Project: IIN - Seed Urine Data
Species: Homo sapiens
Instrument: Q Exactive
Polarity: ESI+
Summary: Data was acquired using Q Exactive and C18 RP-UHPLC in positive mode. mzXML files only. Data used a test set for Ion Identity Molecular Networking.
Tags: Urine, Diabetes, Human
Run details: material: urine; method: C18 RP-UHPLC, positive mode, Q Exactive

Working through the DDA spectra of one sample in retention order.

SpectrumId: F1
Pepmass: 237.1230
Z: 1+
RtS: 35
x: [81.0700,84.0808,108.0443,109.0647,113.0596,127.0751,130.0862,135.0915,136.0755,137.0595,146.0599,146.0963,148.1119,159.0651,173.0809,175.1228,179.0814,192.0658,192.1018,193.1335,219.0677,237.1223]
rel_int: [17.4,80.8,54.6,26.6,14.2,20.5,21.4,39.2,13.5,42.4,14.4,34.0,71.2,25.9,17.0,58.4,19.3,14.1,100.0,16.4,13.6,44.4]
ion: ["C6H9+","C5H10N+","C6H6NO+","C7H9O+","C6H9O2+","C7H11O2+","C6H12NO2+","C8H11N2+","C8H10NO+","C8H9O2+","C9H8NO+ (loss of C3H9NO2)","C10H12N+ (loss of C2H5NO3)","C10H14N+ (loss of C2H3NO3)",null,null,"C11H15N2+ (loss of CH2O3)","C9H11N2O2+ (loss of C3H6O)","C10H10NO3+ (loss of C2H7N)","C11H14NO2+ (loss of CH3NO)","C11H17N2O+ (loss of CO2)",null,"C12H17N2O3+ precursor"]
Call: Ion formula C12H17N2O3+; adduct and structure open.

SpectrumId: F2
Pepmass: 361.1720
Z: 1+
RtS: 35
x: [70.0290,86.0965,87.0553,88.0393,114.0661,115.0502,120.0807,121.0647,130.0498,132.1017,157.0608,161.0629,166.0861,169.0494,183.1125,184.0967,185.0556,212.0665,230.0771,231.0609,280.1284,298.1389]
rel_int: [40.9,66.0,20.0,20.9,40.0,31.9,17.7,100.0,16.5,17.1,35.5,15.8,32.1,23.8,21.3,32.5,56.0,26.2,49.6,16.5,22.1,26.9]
ion: ["C3H4NO+","C5H12N+","C3H7N2O+","C3H6NO2+","C4H8N3O+","C4H7N2O2+","C8H10N+","C8H9O+","C5H8NO3+","C6H14NO2+","C6H9N2O3+",null,"C9H12NO2+","C8H9O4+","C9H15N2O2+","C9H14NO3+","C7H9N2O4+","C8H10N3O4+","C8H12N3O5+","C8H11N2O6+","C13H18N3O4+ (loss of CH7NO3)","C13H20N3O5+ (loss of CH5NO2)"]
Call: C14H25N4O7+; most likely C14H24N4O7 as [M+H]+. No structure assigned.

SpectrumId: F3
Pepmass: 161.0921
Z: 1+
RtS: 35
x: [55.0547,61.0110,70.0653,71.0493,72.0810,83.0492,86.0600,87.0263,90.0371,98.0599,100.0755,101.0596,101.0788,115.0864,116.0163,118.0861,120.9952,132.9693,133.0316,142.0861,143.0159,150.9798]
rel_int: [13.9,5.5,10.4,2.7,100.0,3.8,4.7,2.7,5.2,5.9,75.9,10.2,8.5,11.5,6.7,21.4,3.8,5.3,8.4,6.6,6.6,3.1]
ion: ["C4H7+",null,"C4H8N+ (loss of C2H5NO3)",null,"C4H10N+ (loss of C2H3NO3)",null,"C4H8NO+ (loss of C2H5NO2)",null,null,"C5H8NO+ (loss of CH5NO2)","C5H10NO+ (loss of CH3NO2)","C5H9O2+ (loss of CH4N2O)",null,"C5H11N2O+ (loss of CH2O2)",null,"C5H12NO2+ (loss of HNCO)",null,null,null,null,null,null]
Call: C6H13N2O3+; most likely C6H12N2O3 as [M+H]+. No structure assigned.
Ranked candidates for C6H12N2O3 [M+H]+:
- N-carbamoyl-valine, CC(C)C(NC(N)=O)C(=O)O 35%
- none of these 65%

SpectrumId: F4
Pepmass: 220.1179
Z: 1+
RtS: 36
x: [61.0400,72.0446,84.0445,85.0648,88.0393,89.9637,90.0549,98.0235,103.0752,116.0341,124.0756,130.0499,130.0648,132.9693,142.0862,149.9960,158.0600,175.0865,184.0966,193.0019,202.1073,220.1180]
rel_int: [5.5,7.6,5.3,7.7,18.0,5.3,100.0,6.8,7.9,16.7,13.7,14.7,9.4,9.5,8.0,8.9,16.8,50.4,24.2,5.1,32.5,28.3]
ion: [null,"C3H6NO+","C4H6NO+","C5H9O+","C3H6NO2+",null,"C3H8NO2+","C4H4NO2+","C5H11O2+","C4H6NO3+","C7H10NO+ (loss of C2H8O4)","C5H8NO3+ (loss of C4H10O2)","C9H8N+ (loss of H10O5)",null,"C7H12NO2+ (loss of C2H6O3)",null,null,null,"C9H14NO3+ (loss of 2 H2O)",null,"C9H16NO4+ (loss of H2O)","C9H18NO5+ precursor"]
Call: [M+H]+ of C9H17NO5: pantothenic acid, CC(C)(CO)C(O)C(=O)NCCC(=O)O.
Ranked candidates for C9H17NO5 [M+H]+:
- pantothenic acid, CC(C)(CO)C(O)C(=O)NCCC(=O)O 92%
- none of these 8%

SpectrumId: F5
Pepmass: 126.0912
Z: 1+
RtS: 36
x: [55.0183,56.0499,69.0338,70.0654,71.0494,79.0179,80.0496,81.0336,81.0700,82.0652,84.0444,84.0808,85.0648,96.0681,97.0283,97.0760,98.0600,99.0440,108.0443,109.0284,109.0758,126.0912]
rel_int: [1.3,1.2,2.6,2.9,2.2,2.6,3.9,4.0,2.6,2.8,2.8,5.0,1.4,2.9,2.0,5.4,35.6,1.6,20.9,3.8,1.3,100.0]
ion: [null,null,"C4H5O+ (loss of C3H7N)","C4H8N+ (loss of C3H4O)","C4H7O+ (loss of C3H5N)",null,"C5H6N+ (loss of C2H6O)","C5H5O+ (loss of C2H7N)","C6H9+ (loss of CH3NO)","C5H8N+ (loss of C2H4O)","C4H6NO+ (loss of C3H6)","C5H10N+ (loss of C2H2O)",null,null,null,null,"C5H8NO+ (loss of C2H4)",null,null,null,null,"C7H12NO+ precursor"]
Call: Ion formula C7H12NO+; adduct and structure open. May be an in-source fragment.

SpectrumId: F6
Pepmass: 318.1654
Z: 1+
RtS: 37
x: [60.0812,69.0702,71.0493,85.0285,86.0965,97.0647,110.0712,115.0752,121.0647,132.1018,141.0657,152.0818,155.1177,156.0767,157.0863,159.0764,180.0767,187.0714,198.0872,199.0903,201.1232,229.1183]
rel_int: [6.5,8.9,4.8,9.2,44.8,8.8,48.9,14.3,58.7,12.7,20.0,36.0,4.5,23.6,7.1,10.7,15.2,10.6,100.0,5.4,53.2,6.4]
ion: ["C3H10N+","C5H9+","C4H7O+","C4H5O2+","C5H12N+","C6H9O+","C5H8N3+","C6H11O2+","C8H9O+","C6H14NO2+","C6H9N2O2+","C7H10N3O+","C8H15N2O+","C6H10N3O2+","C8H13O3+","C6H11N2O3+",null,"C7H11N2O4+","C8H12N3O3+",null,"C9H17N2O3+","C10H17N2O4+ (loss of C3H7NO2)"]
Call: C13H24N3O6+; most likely C13H23N3O6 as [M+H]+. No structure assigned.

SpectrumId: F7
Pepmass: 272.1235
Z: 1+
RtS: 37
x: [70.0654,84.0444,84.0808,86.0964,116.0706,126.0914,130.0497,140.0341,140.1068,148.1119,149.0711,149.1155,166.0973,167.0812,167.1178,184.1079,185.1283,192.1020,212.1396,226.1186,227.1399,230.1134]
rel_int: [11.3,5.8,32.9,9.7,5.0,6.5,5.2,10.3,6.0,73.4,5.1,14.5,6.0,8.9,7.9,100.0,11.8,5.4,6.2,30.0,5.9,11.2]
ion: ["C4H8N+","C4H6NO+","C5H10N+","C5H12N+","C5H10NO2+","C7H12NO+","C5H8NO3+","C6H6NO3+","C8H14NO+","C10H14N+","C8H9N2O+",null,"C8H12N3O+","C8H11N2O2+","C9H15N2O+","C8H14N3O2+ (loss of C3H4O3)","C9H17N2O2+ (loss of C2HNO3)",null,null,"C10H16N3O3+ (loss of CH2O2)",null,"C9H16N3O4+ (loss of C2H2O)"]
Call: C11H18N3O5+; most likely C11H17N3O5 as [M+H]+. No structure assigned.

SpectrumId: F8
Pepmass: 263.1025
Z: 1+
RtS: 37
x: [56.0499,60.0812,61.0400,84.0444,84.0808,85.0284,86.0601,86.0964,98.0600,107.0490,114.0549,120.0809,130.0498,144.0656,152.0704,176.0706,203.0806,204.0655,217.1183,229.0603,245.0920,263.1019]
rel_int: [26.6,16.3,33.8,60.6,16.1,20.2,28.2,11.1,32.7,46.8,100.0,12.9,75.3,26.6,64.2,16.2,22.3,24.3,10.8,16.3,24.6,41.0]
ion: ["C3H6N+","C3H10N+",null,"C4H6NO+","C5H10N+","C4H5O2+","C4H8NO+",null,"C5H8NO+","C7H7O+","C5H8NO2+","C8H10N+","C5H8NO3+","C6H10NO3+","C8H10NO2+","C10H10NO2+ (loss of C3H5NO2)","C11H11N2O2+ (loss of C2H4O2)","C11H10NO3+ (loss of C2H5NO)",null,"C12H9N2O3+ (loss of CH6O)","C13H13N2O3+ (loss of H2O)","C13H15N2O4+ precursor"]
Call: Ion formula probably C13H15N2O4+.

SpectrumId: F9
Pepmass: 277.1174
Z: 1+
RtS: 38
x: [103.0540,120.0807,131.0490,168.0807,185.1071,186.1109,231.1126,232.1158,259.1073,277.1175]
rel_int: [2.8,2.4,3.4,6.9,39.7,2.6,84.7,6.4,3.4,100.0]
ion: [null,null,"C9H7O+","C12H10N+","C12H13N2+ (loss of C2H4O4)",null,"C13H15N2O2+ (loss of CH2O2)",null,null,"C14H17N2O4+ precursor"]
Call: C14H17N2O4+; most likely C14H16N2O4 as [M+H]+. No structure assigned. Likely class: Carboxylic acids and derivatives.
Ranked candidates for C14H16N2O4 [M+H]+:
- N#CCCC(NC(Cc1ccccc1)C(=O)O)C(=O)O (in silico) 16%
- none of these 84%

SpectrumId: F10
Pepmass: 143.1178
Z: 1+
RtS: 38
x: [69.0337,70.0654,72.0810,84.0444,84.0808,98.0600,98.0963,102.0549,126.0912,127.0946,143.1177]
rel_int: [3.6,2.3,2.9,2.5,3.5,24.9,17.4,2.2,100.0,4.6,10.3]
ion: [null,null,null,null,null,"C5H8NO+ (loss of C2H7N)","C6H12N+ (loss of CH3NO)",null,"C7H12NO+ (loss of NH3)",null,"C7H15N2O+ precursor"]
Call: Ion formula C7H15N2O+; adduct and structure open.

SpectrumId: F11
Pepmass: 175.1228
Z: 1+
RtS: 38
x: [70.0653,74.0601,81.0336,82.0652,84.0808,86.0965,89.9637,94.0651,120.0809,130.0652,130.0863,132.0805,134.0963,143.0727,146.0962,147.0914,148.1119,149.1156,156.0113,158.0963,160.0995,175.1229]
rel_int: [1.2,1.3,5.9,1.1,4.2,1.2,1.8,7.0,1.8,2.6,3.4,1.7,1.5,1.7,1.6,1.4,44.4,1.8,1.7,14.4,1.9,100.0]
ion: [null,null,null,null,"C5H10N+ (loss of C6H5N)",null,null,"C6H8N+ (loss of C5H7N)","C8H10N+ (loss of C3H5N)","C9H8N+ (loss of C2H7N)",null,null,null,null,null,null,"C10H14N+ (loss of HCN)",null,null,"C11H12N+ (loss of NH3)",null,"C11H15N2+ precursor"]
Call: Ion formula C11H15N2+; adduct and structure open.

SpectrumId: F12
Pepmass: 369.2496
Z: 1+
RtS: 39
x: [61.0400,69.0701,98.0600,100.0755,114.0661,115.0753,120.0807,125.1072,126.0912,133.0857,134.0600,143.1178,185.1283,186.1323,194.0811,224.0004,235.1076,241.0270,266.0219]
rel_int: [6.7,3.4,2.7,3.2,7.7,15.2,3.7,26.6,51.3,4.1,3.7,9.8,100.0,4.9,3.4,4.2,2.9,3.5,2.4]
ion: [null,null,null,null,"C4H8N3O+","C6H11O2+",null,"C7H13N2+","C7H12NO+",null,null,"C7H15N2O+","C9H17N2O2+",null,null,null,null,null,null]
Call: Ion formula C18H33N4O4+; adduct and structure open.

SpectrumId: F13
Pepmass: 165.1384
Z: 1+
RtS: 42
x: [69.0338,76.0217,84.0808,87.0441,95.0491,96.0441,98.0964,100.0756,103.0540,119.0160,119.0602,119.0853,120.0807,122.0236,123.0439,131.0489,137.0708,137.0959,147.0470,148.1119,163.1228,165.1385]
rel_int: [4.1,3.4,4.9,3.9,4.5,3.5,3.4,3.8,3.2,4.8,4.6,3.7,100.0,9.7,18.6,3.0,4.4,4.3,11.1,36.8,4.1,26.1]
ion: [null,null,"C5H10N+ (loss of C5H7N)",null,null,null,null,null,null,null,null,null,"C8H10N+ (loss of C2H7N)",null,null,null,null,null,null,"C10H14N+ (loss of NH3)",null,"C10H17N2+ precursor"]
Call: Ion formula C10H17N2+; adduct and structure open.

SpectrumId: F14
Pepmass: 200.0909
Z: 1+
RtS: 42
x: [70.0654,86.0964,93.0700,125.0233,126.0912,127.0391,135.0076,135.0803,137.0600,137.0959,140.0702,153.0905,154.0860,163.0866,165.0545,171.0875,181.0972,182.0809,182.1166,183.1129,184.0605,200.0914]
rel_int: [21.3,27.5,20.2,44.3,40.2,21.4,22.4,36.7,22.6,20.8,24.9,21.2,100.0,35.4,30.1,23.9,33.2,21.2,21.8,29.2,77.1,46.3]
ion: ["C4H8N+","C5H12N+","C7H9+","C6H5O3+ (loss of C3H9NO)","C7H12NO+ (loss of C2H2O3)","C6H7O3+ (loss of C3H7NO)",null,null,"C8H9O2+ (loss of CH5NO2)",null,"C7H10NO2+ (loss of C2H4O2)",null,"C8H12NO2+ (loss of CH2O2)",null,"C9H9O3+ (loss of H2O + NH3)",null,null,"C9H12NO3+ (loss of H2O)",null,null,"C8H10NO4+ (loss of CH4)","C9H14NO4+ precursor"]
Call: Ion formula C9H14NO4+; adduct and structure open.

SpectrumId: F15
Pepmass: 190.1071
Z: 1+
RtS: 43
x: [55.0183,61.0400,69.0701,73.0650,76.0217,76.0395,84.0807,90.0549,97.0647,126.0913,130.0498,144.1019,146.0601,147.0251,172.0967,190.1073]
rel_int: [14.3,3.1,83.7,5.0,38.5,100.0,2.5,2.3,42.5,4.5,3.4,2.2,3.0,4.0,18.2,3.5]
ion: ["C3H3O+",null,"C5H9+","C4H9O+",null,"C2H6NO2+",null,null,"C6H9O+ (loss of C2H7NO3)","C7H12NO+ (loss of CH2O2 + H2O)",null,null,null,null,"C8H14NO3+ (loss of H2O)","C8H16NO4+ precursor"]
Call: Ion formula C8H16NO4+; adduct and structure open. Likely class: Carboxylic acids and derivatives.

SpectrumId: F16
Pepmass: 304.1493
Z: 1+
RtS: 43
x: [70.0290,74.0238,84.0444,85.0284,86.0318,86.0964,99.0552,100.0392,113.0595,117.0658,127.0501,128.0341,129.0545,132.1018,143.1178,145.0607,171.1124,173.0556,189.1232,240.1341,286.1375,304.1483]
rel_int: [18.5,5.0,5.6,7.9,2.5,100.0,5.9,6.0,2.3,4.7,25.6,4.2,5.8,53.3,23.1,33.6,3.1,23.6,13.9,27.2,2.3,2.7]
ion: ["C3H4NO+","C2H4NO2+","C4H6NO+","C4H5O2+",null,"C5H12N+","C4H7N2O+","C4H6NO2+",null,"C4H9N2O2+","C5H7N2O2+","C5H6NO3+",null,"C6H14NO2+","C7H15N2O+","C5H9N2O3+",null,"C6H9N2O4+","C8H17N2O3+","C11H18N3O3+ (loss of CH2O2 + H2O)",null,"C12H22N3O6+ precursor"]
Call: C12H22N3O6+; most likely C12H21N3O6 as [M+H]+. No structure assigned. Likely class: Polypeptides.
Ranked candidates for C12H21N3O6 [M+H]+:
- Asp-Gly-Leu, CC(C)CC(NC(=O)CNC(=O)C(N)CC(=O)O)C(=O)O 16%
- Asp-Gly-Ile, CCC(C)C(NC(=O)CNC(=O)C(N)CC(=O)O)C(=O)O 9%
- none of these 75%

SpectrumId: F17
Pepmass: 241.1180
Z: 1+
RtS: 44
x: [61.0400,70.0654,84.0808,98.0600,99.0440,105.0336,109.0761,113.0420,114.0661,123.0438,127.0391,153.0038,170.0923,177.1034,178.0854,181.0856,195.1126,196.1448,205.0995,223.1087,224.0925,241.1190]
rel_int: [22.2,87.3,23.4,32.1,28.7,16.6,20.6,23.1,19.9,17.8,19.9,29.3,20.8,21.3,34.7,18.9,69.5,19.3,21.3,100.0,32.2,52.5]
ion: [null,"C4H8N+","C5H10N+","C5H8NO+","C5H7O2+","C7H5O+","C6H9N2+",null,null,"C7H7O2+","C6H7O3+",null,null,null,"C10H12NO2+ (loss of CH5NO2)","C10H13O3+ (loss of CH4N2O)","C10H15N2O2+ (loss of CH2O2)",null,null,"C11H15N2O3+ (loss of H2O)","C11H14NO4+ (loss of NH3)","C11H17N2O4+ precursor"]
Call: C11H17N2O4+; most likely C11H16N2O4 as [M+H]+. No structure assigned. Likely class: Carboxylic acids and derivatives.

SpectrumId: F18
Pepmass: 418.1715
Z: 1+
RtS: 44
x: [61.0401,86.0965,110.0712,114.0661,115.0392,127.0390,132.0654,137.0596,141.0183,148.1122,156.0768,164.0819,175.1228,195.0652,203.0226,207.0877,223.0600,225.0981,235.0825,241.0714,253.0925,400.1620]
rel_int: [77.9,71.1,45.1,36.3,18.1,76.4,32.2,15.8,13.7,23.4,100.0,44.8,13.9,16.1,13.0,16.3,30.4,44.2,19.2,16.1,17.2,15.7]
ion: [null,"C5H12N+","C5H8N3+","C4H8N3O+","C5H7O3+","C6H7O3+","C5H10NO3+","C8H9O2+","C6H5O4+","C10H14N+","C6H10N3O2+","C8H10N3O+","C11H15N2+","C10H11O4+",null,"C9H11N4O2+","C11H11O5+","C9H13N4O3+","C10H11N4O3+",null,"C10H13N4O4+","C19H22N5O5+ (loss of H2O)"]
Call: C19H24N5O6+; most likely C19H23N5O6 as [M+H]+. No structure assigned. Likely class: Polypeptides.
Ranked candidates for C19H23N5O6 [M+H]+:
- NC(CC(=O)O)C(=O)NC(Cc1cnc[nH]1)C(=O)NC(Cc1ccccc1)C(=O)O 43%
- NC(CC(=O)O)C(=O)NC(Cc1ccccc1)C(=O)NC(Cc1cnc[nH]1)C(=O)O 3%
- none of these 54%

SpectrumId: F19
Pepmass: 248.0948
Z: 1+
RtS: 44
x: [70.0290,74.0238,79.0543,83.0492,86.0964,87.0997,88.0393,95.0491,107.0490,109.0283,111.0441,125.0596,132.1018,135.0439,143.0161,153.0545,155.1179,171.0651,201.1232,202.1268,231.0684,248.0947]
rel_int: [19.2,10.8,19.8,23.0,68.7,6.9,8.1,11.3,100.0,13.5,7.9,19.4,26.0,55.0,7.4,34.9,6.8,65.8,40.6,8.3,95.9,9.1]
ion: [null,null,"C6H7+","C5H7O+",null,null,null,"C6H7O+","C7H7O+","C6H5O2+","C6H7O2+","C7H9O2+",null,"C8H7O2+","C6H7O2S+","C8H9O3+ (loss of C2H9NOS)",null,"C8H11O4+ (loss of C2H7NS)",null,null,"C10H15O4S+ (loss of NH3)","C10H18NO4S+ precursor"]
Call: Ion formula C10H18NO4S+; adduct and structure open.

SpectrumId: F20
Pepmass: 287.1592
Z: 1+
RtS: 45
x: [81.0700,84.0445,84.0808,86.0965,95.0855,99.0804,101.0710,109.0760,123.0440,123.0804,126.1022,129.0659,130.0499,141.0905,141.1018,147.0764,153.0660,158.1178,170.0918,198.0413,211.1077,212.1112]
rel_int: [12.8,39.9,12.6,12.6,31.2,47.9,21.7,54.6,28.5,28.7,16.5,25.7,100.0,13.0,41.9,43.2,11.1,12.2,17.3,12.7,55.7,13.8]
ion: ["C6H9+","C4H6NO+","C5H10N+","C5H12N+","C7H11+","C6H11O+","C4H9N2O+","C6H9N2+","C7H7O2+","C8H11O+",null,"C5H9N2O2+","C5H8NO3+","C8H13O2+","C7H13N2O+","C5H11N2O3+","C7H9N2O2+","C8H16NO2+",null,null,"C10H15N2O3+ (loss of C3H8O2)",null]
Call: C13H23N2O5+; most likely C13H22N2O5 as [M+H]+. No structure assigned. Likely class: Carboxylic acids and derivatives.

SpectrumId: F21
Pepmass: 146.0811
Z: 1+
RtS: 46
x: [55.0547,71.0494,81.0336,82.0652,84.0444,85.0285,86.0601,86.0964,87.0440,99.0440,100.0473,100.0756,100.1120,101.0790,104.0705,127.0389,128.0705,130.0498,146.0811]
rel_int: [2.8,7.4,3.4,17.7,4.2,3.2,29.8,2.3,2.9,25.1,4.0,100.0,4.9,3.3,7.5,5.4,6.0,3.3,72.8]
ion: ["C4H7+ (loss of C2H5NO3)",null,null,"C5H8N+ (loss of CH2O2 + H2O)",null,null,"C4H8NO+ (loss of C2H4O2)",null,"C4H7O2+ (loss of C2H5NO)",null,null,"C5H10NO+ (loss of CH2O2)",null,null,"C4H10NO2+ (loss of C2H2O)",null,"C6H10NO2+ (loss of H2O)","C5H8NO3+ (loss of CH4)","C6H12NO3+ precursor"]
Call: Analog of 3-hydroxybutyroyl 5-aminovaleric acid (CC(O)CC(=O)NCCCCC(=O)O); mass difference -58.0419, -C3H6O. So [M+H]+ of C6H11NO3. The link is tentative.

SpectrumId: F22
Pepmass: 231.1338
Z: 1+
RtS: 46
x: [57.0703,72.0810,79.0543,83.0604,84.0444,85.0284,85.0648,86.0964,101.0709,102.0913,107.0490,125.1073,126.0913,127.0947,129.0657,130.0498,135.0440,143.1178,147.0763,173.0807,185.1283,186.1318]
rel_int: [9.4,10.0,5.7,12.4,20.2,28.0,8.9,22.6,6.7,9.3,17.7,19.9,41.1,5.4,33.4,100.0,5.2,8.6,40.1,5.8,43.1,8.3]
ion: ["C4H9+","C4H10N+","C6H7+","C4H7N2+","C4H6NO+","C4H5O2+","C5H9O+","C5H12N+","C4H9N2O+","C5H12NO+","C7H7O+","C7H13N2+","C7H12NO+",null,"C5H9N2O2+","C5H8NO3+","C8H7O2+ (loss of C2H12N2O2)","C7H15N2O+ (loss of C3H4O3)","C5H11N2O3+ (loss of C5H8O)","C8H13O4+ (loss of C2H6N2)","C9H17N2O2+ (loss of CH2O2)",null]
Call: C10H19N2O4+; most likely C10H18N2O4 as [M+H]+. No structure assigned. Likely class: Carboxylic acids and derivatives.
Ranked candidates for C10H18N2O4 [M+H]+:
- valerylglutamine, CCCCC(=O)NC(CCC(N)=O)C(=O)O 21%
- isovalerylglutamine, CC(C)CC(=O)NC(CCC(N)=O)C(=O)O 6%
- none of these 73%

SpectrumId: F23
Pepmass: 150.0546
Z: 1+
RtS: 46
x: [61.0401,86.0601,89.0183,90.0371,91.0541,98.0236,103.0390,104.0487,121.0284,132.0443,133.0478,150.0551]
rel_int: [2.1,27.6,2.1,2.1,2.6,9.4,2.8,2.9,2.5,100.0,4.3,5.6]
ion: [null,null,null,null,null,"C4H4NO2+ (loss of C4H4)",null,null,null,"C8H6NO+ (loss of H2O)",null,"C8H8NO2+ precursor"]
Call: Ion formula C8H8NO2+; adduct and structure open.

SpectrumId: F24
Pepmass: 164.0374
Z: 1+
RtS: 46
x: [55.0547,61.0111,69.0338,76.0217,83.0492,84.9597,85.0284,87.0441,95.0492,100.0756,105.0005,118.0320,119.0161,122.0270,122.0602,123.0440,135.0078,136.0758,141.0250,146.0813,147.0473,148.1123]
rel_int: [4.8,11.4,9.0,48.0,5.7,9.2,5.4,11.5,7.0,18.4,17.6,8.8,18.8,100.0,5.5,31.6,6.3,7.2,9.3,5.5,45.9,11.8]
ion: ["C4H7+","C2H5S+","C4H5O+ (loss of CH5NO2S)","C2H6NS+ (loss of C3H4O3)","C5H7O+ (loss of H3NO2S)",null,"C4H5O2+ (loss of CH5NOS)","C4H7O2+ (loss of CH3NOS)",null,"C5H10NO+ (loss of O2S)","C3H5O2S+ (loss of C2H5NO)","C4H8NOS+ (loss of CH2O2)","C4H7O2S+ (loss of CH3NO)","C3H8NO2S+ (loss of C2H2O)",null,null,null,null,null,null,null,null]
Call: C5H10NO3S+; most likely C5H9NO3S as [M+H]+. No structure assigned.
Ranked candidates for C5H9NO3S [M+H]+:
- N-acetyl-l-cysteine, CC(=O)NC(CS)C(=O)O 31%
- S-Acetyl-Cysteine, CC(=O)SCC(N)C(=O)O 7%
- none of these 62%

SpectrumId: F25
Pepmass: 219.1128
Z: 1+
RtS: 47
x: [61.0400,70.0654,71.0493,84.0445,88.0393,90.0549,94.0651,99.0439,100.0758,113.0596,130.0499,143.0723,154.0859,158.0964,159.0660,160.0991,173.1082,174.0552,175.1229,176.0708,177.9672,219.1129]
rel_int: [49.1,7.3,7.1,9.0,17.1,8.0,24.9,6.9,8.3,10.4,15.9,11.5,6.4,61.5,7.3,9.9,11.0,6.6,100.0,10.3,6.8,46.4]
ion: [null,"C4H8N+","C4H7O+","C4H6NO+","C3H6NO2+","C3H8NO2+","C6H8N+","C5H7O2+","C5H10NO+","C6H9O2+",null,"C10H9N+•","C8H12NO2+ (loss of C4H3N)","C11H12N+ (loss of CH3NO2)",null,null,"C11H13N2+ (loss of CH2O2)","C10H8NO2+ (loss of C2H7N)","C11H15N2+ (loss of CO2)","C10H10NO2+ (loss of C2H5N)",null,"C12H15N2O2+ precursor"]
Call: Ion formula C12H15N2O2+; adduct and structure open.
